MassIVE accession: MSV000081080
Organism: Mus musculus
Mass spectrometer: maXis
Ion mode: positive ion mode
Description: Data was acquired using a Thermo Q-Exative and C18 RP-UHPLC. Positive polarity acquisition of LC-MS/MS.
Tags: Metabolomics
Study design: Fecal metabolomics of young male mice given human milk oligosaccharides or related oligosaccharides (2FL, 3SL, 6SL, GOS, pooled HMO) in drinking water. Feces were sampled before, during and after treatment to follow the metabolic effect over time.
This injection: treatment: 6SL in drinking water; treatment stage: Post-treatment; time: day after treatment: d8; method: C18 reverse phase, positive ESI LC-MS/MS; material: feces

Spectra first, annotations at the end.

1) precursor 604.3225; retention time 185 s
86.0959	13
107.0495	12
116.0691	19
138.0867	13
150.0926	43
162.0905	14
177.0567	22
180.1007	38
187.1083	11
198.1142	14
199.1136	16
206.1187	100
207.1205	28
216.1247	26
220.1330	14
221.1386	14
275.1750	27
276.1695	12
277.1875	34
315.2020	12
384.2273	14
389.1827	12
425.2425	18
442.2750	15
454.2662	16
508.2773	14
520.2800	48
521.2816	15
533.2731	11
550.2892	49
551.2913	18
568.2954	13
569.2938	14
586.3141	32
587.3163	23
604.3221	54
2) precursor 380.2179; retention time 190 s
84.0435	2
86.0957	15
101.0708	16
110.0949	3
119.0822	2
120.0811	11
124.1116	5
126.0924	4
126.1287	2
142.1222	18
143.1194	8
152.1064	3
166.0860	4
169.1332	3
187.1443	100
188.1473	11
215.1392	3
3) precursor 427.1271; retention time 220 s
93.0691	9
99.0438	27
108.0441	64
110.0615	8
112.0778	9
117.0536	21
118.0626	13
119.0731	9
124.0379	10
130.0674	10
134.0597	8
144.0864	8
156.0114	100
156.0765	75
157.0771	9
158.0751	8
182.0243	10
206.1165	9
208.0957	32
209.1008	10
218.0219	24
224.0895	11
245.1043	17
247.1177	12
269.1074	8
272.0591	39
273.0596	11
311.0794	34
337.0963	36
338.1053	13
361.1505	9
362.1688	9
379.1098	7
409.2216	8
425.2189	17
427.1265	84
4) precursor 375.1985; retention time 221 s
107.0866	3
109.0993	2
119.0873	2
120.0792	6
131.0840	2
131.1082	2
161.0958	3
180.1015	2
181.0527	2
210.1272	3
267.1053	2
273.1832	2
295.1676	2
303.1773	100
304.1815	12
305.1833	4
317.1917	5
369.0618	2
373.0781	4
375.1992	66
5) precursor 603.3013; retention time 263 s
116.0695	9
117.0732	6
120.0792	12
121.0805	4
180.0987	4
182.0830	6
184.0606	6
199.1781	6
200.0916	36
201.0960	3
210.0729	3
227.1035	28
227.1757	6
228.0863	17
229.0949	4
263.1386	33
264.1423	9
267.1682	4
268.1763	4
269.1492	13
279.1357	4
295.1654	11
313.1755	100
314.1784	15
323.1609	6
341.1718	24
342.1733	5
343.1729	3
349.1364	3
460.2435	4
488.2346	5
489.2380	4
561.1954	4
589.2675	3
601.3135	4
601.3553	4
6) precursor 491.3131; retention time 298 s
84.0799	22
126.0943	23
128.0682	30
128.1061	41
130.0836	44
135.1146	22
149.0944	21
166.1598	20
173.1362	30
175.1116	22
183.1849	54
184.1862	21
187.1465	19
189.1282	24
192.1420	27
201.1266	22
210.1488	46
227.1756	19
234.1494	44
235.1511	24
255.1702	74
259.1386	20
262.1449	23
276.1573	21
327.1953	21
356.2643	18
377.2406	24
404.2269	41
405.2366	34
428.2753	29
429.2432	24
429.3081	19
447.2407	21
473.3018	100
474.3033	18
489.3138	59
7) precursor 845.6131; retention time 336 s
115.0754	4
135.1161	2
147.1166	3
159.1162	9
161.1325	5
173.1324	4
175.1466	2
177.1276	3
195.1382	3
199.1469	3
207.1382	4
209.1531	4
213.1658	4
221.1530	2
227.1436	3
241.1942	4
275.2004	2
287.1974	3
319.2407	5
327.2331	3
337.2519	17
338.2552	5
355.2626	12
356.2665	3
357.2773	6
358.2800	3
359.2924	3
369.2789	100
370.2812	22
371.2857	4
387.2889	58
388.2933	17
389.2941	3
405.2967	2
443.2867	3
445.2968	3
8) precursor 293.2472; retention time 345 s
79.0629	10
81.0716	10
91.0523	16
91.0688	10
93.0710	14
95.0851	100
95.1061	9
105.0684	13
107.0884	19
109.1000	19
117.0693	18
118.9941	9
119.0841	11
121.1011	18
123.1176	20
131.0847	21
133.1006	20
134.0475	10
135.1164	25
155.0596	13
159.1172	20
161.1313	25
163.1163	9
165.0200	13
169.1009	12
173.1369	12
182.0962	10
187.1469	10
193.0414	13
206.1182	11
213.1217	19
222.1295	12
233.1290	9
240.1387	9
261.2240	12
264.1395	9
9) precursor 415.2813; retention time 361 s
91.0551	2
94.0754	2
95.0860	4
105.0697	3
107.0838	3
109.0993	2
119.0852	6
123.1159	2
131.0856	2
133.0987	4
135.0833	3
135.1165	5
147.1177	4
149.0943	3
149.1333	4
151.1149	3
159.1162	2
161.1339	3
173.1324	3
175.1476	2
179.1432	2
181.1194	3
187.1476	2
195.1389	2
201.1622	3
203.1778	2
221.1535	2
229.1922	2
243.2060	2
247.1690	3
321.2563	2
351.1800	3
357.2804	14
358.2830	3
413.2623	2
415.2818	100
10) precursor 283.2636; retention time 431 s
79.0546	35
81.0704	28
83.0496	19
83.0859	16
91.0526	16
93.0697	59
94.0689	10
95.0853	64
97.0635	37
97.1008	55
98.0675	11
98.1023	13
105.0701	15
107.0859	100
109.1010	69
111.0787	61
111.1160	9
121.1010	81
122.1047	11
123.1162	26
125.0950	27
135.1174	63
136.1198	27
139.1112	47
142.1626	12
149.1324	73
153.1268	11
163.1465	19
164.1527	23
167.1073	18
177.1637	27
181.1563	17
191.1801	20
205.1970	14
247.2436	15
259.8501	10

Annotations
1 (604.3225): C33H43FN7OS+ fits the precursor and fragments; [M+H]+ of C33H42FN7OS. Structure not assigned.
Annotated peaks: 604.3221 = C33H43FN7OS+ precursor | 587.3163 = C33H42FN7S+• | 586.3141 = C33H41FN7S+ | 568.2954 = C33H40N6OS+• | 533.2731 = C31H38FN4OS+ | 520.2800 = C31H39FN3OS+ | 389.1827 = C25H27NOS+• | 384.2273 = C25H33FS+• | 315.2020 = C15H28FN4S+ | 276.1695 = C13H20N6O+• | 275.1750 = C14H21N5O+• | 177.0567 = C8H6FN4+ | 107.0495 = C7H7O+ | 86.0959 = C5H12N+
2 (380.2179): C19H30N3O5+; most likely C19H29N3O5 as [M+H]+. No structure assigned. Likely class: Polypeptides.
Ranked candidates for C19H29N3O5 [M+H]+: Thr-Ile-Phe, CCC(C)C(NC(=O)C(N)C(C)O)C(=O)NC(Cc1ccccc1)C(=O)O: 0.44 | Thr-Leu-Phe, CC(C)CC(NC(=O)C(N)C(C)O)C(=O)NC(Cc1ccccc1)C(=O)O: 0.07 | none of these: 0.49
Annotated peaks: 187.1443 = C9H19N2O2+ | 142.1222 = C8H16NO+ | 124.1116 = C8H14N+ | 120.0811 = C8H10N+ | 101.0708 = C4H9N2O+ | 86.0957 = C5H12N+
3 (427.1271): C17H23N4O7S+; most likely C17H22N4O7S as [M+H]+. No structure assigned. Likely class: Benzene and substituted derivatives.
Annotated peaks: 427.1265 = C17H23N4O7S+ precursor | 361.1505 = C17H21N4O5+ | 338.1053 = C16H20NO5S+ | 337.0963 = C14H17N4O4S+ | 311.0794 = C12H15N4O4S+ | 272.0591 = C11H14NO5S+ | 218.0219 = C6H8N3O4S+ | 208.0957 = C11H14NO3+ | 206.1165 = C12H16NO2+ | 158.0751 = C6H12N3S+ | 156.0765 = C6H10N3O2+ | 156.0114 = C6H6NO2S+ | 134.0597 = C8H8NO+ | 130.0674 = C6H12NS+ | 124.0379 = C4H4N4O+• | 117.0536 = C5H9O3+ | 108.0441 = C6H6NO+ | 99.0438 = C5H7O2+ | 93.0691 = C7H9+
4 (375.1985): C16H32NaO8+; most likely C16H32O8 as [M+Na]+. No structure assigned. Likely class: Carboxylic acids and derivatives.
Ranked candidates for C16H32O8 [M+Na]+: CCCOCCOCCOCCOCCOCCOCCC(=O)O: 0.09 | CC(C)OCCOCCOCCOCCOCCOCCC(=O)O: 0.04 | none of these: 0.87
Annotated peaks: 375.1992 = C16H32NaO8+ precursor | 317.1917 = C14H30NaO6+ | 303.1773 = C13H28NaO6+
5 (603.3013): C30H43N4O9+; most likely C30H42N4O9 as [M+H]+. No structure assigned.
Annotated peaks: 489.2380 = C29H33N2O5+ | 460.2435 = C24H34N3O6+ | 341.1718 = C16H25N2O6+ | 323.1609 = C16H23N2O5+ | 313.1755 = C15H25N2O5+ | 295.1654 = C15H23N2O4+ | 269.1492 = C13H21N2O4+ | 263.1386 = C14H19N2O3+ | 228.0863 = C10H14NO5+ | 227.1757 = C12H23N2O2+ | 227.1035 = C10H15N2O4+ | 200.0916 = C9H14NO4+ | 184.0606 = C8H10NO4+ | 116.0695 = C5H10NO2+
6 (491.3131): Ion formula C27H43N2O6+; adduct and structure open.
Annotated peaks: 473.3018 = C27H41N2O5+ | 405.2366 = C22H33N2O5+ | 327.1953 = C21H27O3+ | 262.1449 = C15H20NO3+ | 255.1702 = C13H23N2O3+ | 234.1494 = C14H20NO2+ | 227.1756 = C12H23N2O2+ | 210.1488 = C12H20NO2+ | 201.1266 = C14H17O+ | 189.1282 = C13H17O+ | 183.1849 = C11H23N2+ | 175.1116 = C12H15O+ | 166.1598 = C11H20N+ | 128.1061 = C7H14NO+ | 84.0799 = C5H10N+
7 (845.6131): Ion formula C50H85O10+; adduct and structure open. Likely class: Steroids and steroid derivatives.
Ranked candidates for C25H42O5 [2M+H]+: Cholic Acid, Methyl Ester, COC(=O)CCC(C)C1CCC2C3C(O)CC4CC(O)CCC4(C)C3CC(O)C12C: 0.30 | COC(=O)CCC(C)C1CC(O)C2C3C(O)CC4CC(O)CCC4(C)C3CCC12C: 0.04 | COC(=O)CCC(C)C1CCC2C3CCC4(O)CC(O)CCC4(C)C3CC(O)C12C: 0.03 | none of these: 0.63
Annotated peaks: 387.2889 = C25H39O3+ | 369.2789 = C25H37O2+ | 357.2773 = C24H37O2+ | 355.2626 = C24H35O2+ | 337.2519 = C24H33O+ | 319.2407 = C24H31+ | 209.1531 = C13H21O2+ | 173.1324 = C13H17+ | 161.1325 = C12H17+ | 159.1162 = C12H15+ | 115.0754 = C6H11O2+
8 (293.2472): Ion formula C19H33O2+; adduct and structure open.
Ranked candidates for C19H32O2 [M+H]+: 5alpha-Androstane-11beta,17beta-diol, CC12CC(O)C3C(CCC4CCCCC43C)C1CCC2O: 0.05 | Androstane-3,17-diol, CC12CCC3C(CCC4CC(O)CCC43C)C1CCC2O: 0.05 | CC12CCC3C(CCC4CC(O)CCC43C)C1CC(O)C2: 0.04 | none of these: 0.86
Annotated peaks: 161.1313 = C12H17+ | 159.1172 = C12H15+ | 135.1164 = C10H15+ | 133.1006 = C10H13+ | 131.0847 = C10H11+ | 123.1176 = C9H15+ | 121.1011 = C9H13+ | 117.0693 = C9H9+ | 109.1000 = C8H13+ | 95.0851 = C7H11+
9 (415.2813): Ion formula C24H40NaO4+; adduct and structure open. Likely class: Steroids and steroid derivatives.
Annotated peaks: 415.2818 = C24H40NaO4+ precursor | 357.2804 = C24H37O2+ | 247.1690 = C16H23O2+ | 221.1535 = C14H21O2+ | 195.1389 = C12H19O2+ | 187.1476 = C14H19+ | 181.1194 = C9H18NaO2+ | 179.1432 = C12H19O+ | 175.1476 = C13H19+ | 173.1324 = C13H17+ | 159.1162 = C12H15+ | 149.1333 = C11H17+ | 149.0943 = C8H14NaO+ | 135.1165 = C10H15+ | 131.0856 = C10H11+ | 123.1159 = C9H15+ | 119.0852 = C9H11+ | 105.0697 = C8H9+ | 95.0860 = C7H11+ | 91.0551 = C7H7+
10 (283.2636): C18H35O2+; most likely C18H34O2 as [M+H]+. No structure assigned. Likely class: Fatty Acyls.
Annotated peaks: 153.1268 = C10H17O+ | 149.1324 = C11H17+ | 139.1112 = C9H15O+ | 135.1174 = C10H15+ | 125.0950 = C8H13O+ | 123.1162 = C9H15+ | 121.1010 = C9H13+ | 111.1160 = C8H15+ | 109.1010 = C8H13+ | 107.0859 = C8H11+ | 105.0701 = C8H9+ | 97.1008 = C7H13+ | 95.0853 = C7H11+ | 93.0697 = C7H9+ | 83.0859 = C6H11+ | 83.0496 = C5H7O+ | 81.0704 = C6H9+ | 79.0546 = C6H7+
